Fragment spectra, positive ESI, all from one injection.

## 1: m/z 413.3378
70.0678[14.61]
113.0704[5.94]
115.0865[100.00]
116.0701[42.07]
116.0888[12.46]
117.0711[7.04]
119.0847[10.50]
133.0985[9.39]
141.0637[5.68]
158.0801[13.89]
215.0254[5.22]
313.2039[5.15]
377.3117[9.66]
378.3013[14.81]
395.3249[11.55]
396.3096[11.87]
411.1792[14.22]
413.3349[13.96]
Ion C23H45N2O4+, likely [M+H]+ of C23H44N2O4; structure open. Likely class: Carboxylic acids and derivatives. Estimated probability 0.91. RT = 6.0 min

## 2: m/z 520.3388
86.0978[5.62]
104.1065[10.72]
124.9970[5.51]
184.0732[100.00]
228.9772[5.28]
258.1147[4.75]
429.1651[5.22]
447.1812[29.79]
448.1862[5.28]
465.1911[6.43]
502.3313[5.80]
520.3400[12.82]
[M+H]+ of LPC 18:2, C26H50NO7P (rule-based lipid annotation). RT = 6.3 min

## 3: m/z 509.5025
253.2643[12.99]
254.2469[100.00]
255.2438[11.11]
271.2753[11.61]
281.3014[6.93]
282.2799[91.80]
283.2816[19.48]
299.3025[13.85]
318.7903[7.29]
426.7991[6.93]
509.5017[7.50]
Ion C32H65N2O2+, likely [M+H]+ of C32H64N2O2; structure open. Likely class: Fatty Acyls. Estimated probability 0.92. RT = 10.6 min.
Candidates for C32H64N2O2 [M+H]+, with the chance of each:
  N-[2-(tetradecanoylamino)ethyl]hexadecanamide, CCCCCCCCCCCCCCCC(=O)NCCNC(=O)CCCCCCCCCCCCC: 0.50
  not listed: 0.50

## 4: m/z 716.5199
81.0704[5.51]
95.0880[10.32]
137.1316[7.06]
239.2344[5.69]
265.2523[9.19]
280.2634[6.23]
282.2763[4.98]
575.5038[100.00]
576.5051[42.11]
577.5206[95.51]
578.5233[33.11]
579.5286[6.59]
Level 3: PE 34:2 | C39H74NO8P | [M+H]+. Only the total of carbons and double bonds is known. RT = 9.0 min

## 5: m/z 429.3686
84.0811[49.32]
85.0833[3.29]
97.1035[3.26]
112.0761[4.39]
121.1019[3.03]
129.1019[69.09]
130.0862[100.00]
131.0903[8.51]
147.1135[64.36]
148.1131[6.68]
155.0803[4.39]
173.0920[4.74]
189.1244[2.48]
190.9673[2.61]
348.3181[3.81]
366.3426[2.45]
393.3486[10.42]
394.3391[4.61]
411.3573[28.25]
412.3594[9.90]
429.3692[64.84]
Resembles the [M+H]+ spectrum of a known compound (CCCCCCCCCCCCCCCCCCC(=O)NC(CCCCN)C(=O)O, m/z 427.3894); the precursor differs by +O -CH2. Likely C24H48N2O4, observed as [M+H]+. The link is tentative. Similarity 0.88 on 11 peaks. RT = 6.5 min

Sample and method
Organism: Leptospira
Instrument: maXis
Strain: Manilae
Method: C18 LC-MS/MS positive mode, maXis
Medium: medium with vitamin B12
Dataset: Leptospira-media-test
Repository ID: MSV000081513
